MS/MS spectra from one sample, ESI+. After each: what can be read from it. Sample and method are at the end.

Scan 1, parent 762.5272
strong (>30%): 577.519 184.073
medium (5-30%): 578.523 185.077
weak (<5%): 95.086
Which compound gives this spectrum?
Fragments are those of a phosphatidylserine. Mass fits PS 34:1, C40H76NO10P, as [M+H]+.

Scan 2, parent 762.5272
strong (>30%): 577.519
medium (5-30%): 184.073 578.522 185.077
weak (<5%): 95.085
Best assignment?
Fragment formulas: 577.519 C37H69O4+, 95.085 C7H11+. Level 3: PS 34:1 | C40H76NO10P | [M+H]+.

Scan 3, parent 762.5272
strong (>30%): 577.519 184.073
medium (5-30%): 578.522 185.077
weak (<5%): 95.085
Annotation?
Peaks explained: 577.519 C37H69O4+, 95.085 C7H11+. Lipid: PS 34:1 (C40H76NO10P, [M+H]+). Only the total of carbons and double bonds is known.

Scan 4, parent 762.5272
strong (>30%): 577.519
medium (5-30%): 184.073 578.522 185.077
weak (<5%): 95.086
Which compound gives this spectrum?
Assigned ions: 577.519 C37H69O4+, 95.086 C7H11+. PS 34:1, C40H76NO10P, [M+H]+; phosphatidylserine by its class-specific fragments.

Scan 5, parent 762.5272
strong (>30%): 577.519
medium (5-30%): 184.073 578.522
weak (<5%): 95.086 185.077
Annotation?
Fragments are those of a phosphatidylserine. Mass fits PS 34:1, C40H76NO10P, as [M+H]+.

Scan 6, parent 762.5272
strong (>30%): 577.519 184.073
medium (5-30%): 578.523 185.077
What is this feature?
Peaks explained: 577.519 C37H69O4+, 184.073 C5H15NO4P+. Ion C40H77NO10P+, likely [M+H]+ of C40H76NO10P; structure open. Estimated probability 0.99.

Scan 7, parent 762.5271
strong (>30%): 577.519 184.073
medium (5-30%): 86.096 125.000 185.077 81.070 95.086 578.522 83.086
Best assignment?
PS 34:1, C40H76NO10P, [M+H]+; phosphatidylserine by its class-specific fragments.

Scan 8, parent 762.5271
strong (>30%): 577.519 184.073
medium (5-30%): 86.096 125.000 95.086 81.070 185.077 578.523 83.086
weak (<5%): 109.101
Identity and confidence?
Lipid: PS 34:1 (C40H76NO10P, [M+H]+).

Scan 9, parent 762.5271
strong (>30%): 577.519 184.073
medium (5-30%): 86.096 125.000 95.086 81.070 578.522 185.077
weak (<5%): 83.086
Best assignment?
Lipid: PS 34:1 (C40H76NO10P, [M+H]+).

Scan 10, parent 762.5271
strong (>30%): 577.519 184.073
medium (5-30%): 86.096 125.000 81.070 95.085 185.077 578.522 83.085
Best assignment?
PS 34:1, C40H76NO10P, [M+H]+; phosphatidylserine by its class-specific fragments. Only the total of carbons and double bonds is known.

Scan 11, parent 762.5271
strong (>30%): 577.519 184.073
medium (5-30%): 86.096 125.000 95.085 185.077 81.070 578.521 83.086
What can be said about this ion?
Fragments are those of a phosphatidylserine. Mass fits PS 34:1, C40H76NO10P, as [M+H]+. Only the total of carbons and double bonds is known.

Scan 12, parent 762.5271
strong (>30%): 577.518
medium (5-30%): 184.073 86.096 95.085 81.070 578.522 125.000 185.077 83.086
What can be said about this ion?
PS 34:1, C40H76NO10P, [M+H]+; phosphatidylserine by its class-specific fragments. Sum composition; the individual chains are not resolved.

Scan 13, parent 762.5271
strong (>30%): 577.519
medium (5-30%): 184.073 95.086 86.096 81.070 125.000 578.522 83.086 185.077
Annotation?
Fragments are those of a phosphatidylserine. Mass fits PS 34:1, C40H76NO10P, as [M+H]+.

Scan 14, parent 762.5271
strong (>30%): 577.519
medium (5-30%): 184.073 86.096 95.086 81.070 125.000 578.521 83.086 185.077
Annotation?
PS 34:1, C40H76NO10P, [M+H]+; phosphatidylserine by its class-specific fragments.

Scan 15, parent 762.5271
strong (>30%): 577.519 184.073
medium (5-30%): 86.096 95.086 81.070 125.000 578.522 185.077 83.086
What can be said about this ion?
phosphatidylserine; PS 34:1; C40H76NO10P; [M+H]+.

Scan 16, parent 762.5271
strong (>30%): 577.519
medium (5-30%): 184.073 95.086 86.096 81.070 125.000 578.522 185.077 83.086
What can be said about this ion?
Fragments are those of a phosphatidylserine. Mass fits PS 34:1, C40H76NO10P, as [M+H]+.

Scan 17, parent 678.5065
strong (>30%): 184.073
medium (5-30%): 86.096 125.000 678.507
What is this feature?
Fragments are those of a phosphatidylcholine. Mass fits PC 28:0, C36H72NO8P, as [M+H]+. Only the total of carbons and double bonds is known.

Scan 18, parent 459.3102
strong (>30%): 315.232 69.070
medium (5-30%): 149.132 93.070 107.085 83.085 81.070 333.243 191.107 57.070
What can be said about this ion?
Composition C28H43O5+; not identified further. Estimated probability 0.98.

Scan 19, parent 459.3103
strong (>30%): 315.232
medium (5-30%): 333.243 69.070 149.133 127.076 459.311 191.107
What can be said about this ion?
Fragments: 333.243 C21H33O3+, 315.232 C21H31O2+, 149.133 C11H17+, 69.070 C5H9+. Composition C28H43O5+; not identified further. Estimated probability 0.99.

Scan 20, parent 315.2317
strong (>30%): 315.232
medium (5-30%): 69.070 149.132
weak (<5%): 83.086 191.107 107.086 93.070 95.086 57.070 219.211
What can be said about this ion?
Composition C21H31O2+; not identified further. Estimated probability 1.00.

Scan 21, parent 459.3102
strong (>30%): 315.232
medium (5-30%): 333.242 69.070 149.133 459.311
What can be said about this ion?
Ion C28H43O5+, likely [M+H]+ of C28H42O5; structure open. Likely class: Prenol lipids. Estimated probability 0.96.
Chance of each structure for C28H42O5 [M+H]+: Chaxine B, CC(C)C(C)C=CC(C)C1CCC2C(=CC(=O)OC3(C)CCC(O)CC3=O)C(=O)CCC21C: 39%; CC(C)C(C)C=CC(C)C1CCC2C(=CC(=O)OC3CCC(C)(O)C(=O)C3)C(=O)CCC21C: 11%; not listed: 50%

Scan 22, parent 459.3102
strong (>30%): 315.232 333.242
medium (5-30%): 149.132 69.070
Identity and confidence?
Ion C28H43O5+, likely [M+H]+ of C28H42O5; structure open. Estimated probability 0.96.
Chance of each structure for C28H42O5 [M+H]+: Chaxine B, CC(C)C(C)C=CC(C)C1CCC2C(=CC(=O)OC3(C)CCC(O)CC3=O)C(=O)CCC21C: 39%; CC(C)C(C)C=CC(C)C1CCC2C(=CC(=O)OC3CCC(C)(O)C(=O)C3)C(=O)CCC21C: 11%; not listed: 50%

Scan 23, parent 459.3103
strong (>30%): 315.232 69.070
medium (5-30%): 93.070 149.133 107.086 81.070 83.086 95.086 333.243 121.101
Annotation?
Composition C28H43O5+; not identified further. Estimated probability 0.98.

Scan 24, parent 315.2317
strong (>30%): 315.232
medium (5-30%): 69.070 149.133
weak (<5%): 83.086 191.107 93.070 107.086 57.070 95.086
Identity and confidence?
Composition C21H31O2+; not identified further. Estimated probability 1.00.

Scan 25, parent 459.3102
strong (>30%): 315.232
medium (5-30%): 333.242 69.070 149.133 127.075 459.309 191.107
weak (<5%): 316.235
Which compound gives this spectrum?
Composition C28H43O5+; not identified further. Estimated probability 0.99.

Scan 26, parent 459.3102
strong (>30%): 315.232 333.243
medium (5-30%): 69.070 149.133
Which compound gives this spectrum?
Ion C28H43O5+, likely [M+H]+ of C28H42O5; structure open. Estimated probability 0.96.
Chance of each structure for C28H42O5 [M+H]+: Chaxine B, CC(C)C(C)C=CC(C)C1CCC2C(=CC(=O)OC3(C)CCC(O)CC3=O)C(=O)CCC21C: 39%; CC(C)C(C)C=CC(C)C1CCC2C(=CC(=O)OC3CCC(C)(O)C(=O)C3)C(=O)CCC21C: 11%; not listed: 50%

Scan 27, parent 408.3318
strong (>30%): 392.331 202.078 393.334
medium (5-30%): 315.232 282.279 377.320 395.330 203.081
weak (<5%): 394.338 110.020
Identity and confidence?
No confident match or formula.

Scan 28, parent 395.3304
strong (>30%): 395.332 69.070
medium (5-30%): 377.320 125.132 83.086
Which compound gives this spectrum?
Composition C28H43O+; not identified further. Estimated probability 1.00.
Chance of each structure for C28H46O3 [M+H-2H2O]+: Cerevisterol, CC(C)C(C)C=CC(C)C1CCC2C3=CC(O)C4(O)CC(O)CCC4(C)C3CCC21C: 18%; ergosta-7,22-dien-2beta,3alpha,9alpha-triol, CC(C)C(C)C=CC(C)C1CCC2C3=CCC4CC(O)C(O)CC4(C)C3(O)CCC21C: 4%; not listed: 78%

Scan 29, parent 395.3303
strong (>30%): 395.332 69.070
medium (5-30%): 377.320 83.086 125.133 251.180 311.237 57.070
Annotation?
Composition C28H43O+; not identified further. Estimated probability 1.00.

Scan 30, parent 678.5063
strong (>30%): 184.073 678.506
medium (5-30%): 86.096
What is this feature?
Peaks explained: 184.073 C5H15NO4P+, 86.096 C5H12N+. Ion C36H73NO8P+, likely [M+H]+ of C36H72NO8P; structure open. Estimated probability 1.00.
